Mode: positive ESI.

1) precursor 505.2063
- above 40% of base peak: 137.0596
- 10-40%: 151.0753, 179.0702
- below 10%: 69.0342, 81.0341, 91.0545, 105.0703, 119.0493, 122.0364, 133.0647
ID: Ion formula C26H33O10+; adduct and structure open. CE 27.5.

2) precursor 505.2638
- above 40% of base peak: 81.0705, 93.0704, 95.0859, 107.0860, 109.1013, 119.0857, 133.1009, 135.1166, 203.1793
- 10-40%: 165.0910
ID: Ion formula C24H41O11+; adduct and structure open. CE 27.5.

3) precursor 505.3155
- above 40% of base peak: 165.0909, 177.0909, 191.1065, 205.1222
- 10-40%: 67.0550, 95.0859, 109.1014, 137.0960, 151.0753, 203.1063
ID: Likely formula C29H44O7 ([M+H]+, ion C29H45O7+). CE 27.5.

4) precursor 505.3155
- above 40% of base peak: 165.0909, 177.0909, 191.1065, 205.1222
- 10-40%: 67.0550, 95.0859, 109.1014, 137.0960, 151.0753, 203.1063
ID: Fragments: 205.1222 C13H17O2+, 191.1065 C12H15O2+, 177.0909 C11H13O2+, 165.0909 C10H13O2+, 151.0753 C9H11O2+, 95.0859 C7H11+. Likely formula C29H44O7 ([M+H]+, ion C29H45O7+). CE 27.5.

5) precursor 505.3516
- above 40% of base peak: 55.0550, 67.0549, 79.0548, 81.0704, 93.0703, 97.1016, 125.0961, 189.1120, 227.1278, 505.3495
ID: Fragment formulas: 125.0961 C8H13O+, 97.1016 C7H13+, 81.0704 C6H9+, 79.0548 C6H7+, 67.0549 C5H7+, 55.0550 C4H7+. Ion formula C30H49O6+; adduct and structure open. CE 27.5.

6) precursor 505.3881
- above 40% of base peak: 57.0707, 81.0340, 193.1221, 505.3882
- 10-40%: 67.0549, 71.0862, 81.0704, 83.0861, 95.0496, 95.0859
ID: Ion formula C31H53O5+; adduct and structure open. CE 27.5.

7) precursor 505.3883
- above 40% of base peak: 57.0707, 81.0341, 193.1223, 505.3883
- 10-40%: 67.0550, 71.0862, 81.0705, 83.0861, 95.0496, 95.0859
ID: Ion formula C31H53O5+; adduct and structure open. CE 27.5.

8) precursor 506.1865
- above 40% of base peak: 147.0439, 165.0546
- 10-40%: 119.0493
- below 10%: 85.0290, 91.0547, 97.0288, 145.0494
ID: Main product ions: 165.0546 C9H9O3+, 147.0439 C9H7O2+, 119.0493 C8H7O+, 91.0547 C7H7+, 85.0290 C4H5O2+. Likely formula C21H28O13 ([M+NH4]+, ion C21H32NO13+). CE 27.5.
Ranked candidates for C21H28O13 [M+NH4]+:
- O=C(C=Cc1ccc(OC2OC(CO)C(O)C(O)C2O)cc1)OC1OC(CO)C(O)C(O)C1O (in silico) 0.20
- not listed 0.80

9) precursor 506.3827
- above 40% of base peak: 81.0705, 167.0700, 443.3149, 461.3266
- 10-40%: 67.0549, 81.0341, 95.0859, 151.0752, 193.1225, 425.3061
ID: Assigned ions: 461.3266 C28H45O5+, 443.3149 C28H43O4+, 167.0700 C9H11O3+, 95.0859 C7H11+, 81.0705 C6H9+, 81.0341 C5H5O+. Ion formula C30H52NO5+; adduct and structure open. CE 27.5.

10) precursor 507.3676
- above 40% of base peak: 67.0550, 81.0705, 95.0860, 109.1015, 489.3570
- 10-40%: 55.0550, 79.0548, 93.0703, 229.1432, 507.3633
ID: Ion formula C30H51O6+; adduct and structure open. CE 27.5.

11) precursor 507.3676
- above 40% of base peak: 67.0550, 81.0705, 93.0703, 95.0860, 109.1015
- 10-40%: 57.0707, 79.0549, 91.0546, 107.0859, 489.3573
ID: Ion formula C30H51O6+; adduct and structure open. CE 27.5.

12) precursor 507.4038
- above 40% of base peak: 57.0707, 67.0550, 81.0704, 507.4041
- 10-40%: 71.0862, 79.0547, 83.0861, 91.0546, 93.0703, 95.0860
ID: Ion formula probably C31H55O5+. CE 27.5.

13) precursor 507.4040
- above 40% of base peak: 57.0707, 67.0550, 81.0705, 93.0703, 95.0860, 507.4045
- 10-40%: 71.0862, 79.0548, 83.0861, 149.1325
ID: Ion formula probably C31H55O5+. CE 27.5.

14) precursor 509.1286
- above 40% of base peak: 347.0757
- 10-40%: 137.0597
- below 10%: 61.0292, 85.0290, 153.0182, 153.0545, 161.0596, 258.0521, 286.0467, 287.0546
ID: [M+H]+, C23H24O13, COc1cc(-c2oc3cc(O)cc(O)c3c(=O)c2OC2OC(CO)C(O)C(O)C2O)cc(OC)c1O, Syringetin-3-O-glucoside [level 2] A positional isomer or stereoisomer could give the same spectrum. CE 27.5.

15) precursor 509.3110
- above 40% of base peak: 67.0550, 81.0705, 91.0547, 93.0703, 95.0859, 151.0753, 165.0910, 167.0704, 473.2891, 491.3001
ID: Ion formula C28H45O8+; adduct and structure open. CE 27.5.

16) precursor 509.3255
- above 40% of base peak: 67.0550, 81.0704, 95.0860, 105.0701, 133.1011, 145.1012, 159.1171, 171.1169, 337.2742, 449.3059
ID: Peaks explained: 449.3059 C30H41O3+, 337.2742 C21H37O3+, 95.0860 C7H11+, 81.0704 C6H9+. Ion formula probably C32H45O5+. CE 27.5.

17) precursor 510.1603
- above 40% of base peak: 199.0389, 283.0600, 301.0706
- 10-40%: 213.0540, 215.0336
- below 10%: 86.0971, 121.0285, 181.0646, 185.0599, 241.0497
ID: Ion formula probably C23H28NO12+. CE 27.5.

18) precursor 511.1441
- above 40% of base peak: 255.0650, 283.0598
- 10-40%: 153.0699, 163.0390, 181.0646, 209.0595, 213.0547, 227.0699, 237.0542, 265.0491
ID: Peaks explained: 283.0598 C16H11O5+, 255.0650 C15H11O4+, 237.0542 C15H9O3+, 209.0595 C14H9O2+, 181.0646 C13H9O+, 163.0390 C9H7O3+. Ion formula probably C23H27O13+. CE 27.5.

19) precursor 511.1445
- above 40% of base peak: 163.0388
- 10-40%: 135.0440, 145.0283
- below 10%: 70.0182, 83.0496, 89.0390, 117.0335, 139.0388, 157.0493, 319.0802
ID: Fragments: 319.0802 C16H15O7+, 163.0388 C9H7O3+, 145.0283 C9H5O2+, 135.0440 C8H7O2+, 117.0335 C8H5O+, 89.0390 C7H5+. Ion formula C23H27O13+; adduct and structure open. CE 27.5.

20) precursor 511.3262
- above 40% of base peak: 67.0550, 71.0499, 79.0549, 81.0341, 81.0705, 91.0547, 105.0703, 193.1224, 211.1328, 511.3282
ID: Main product ions: 81.0705 C6H9+, 67.0550 C5H7+. Ion formula C28H47O8+; adduct and structure open. CE 27.5.

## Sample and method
Organism listed for the study: Kadsura longipedunculata
MS platform: Q Exactive
Data set: Reference metabolome of Kadsura longipedunculata, several tissues, redundant spectra removed
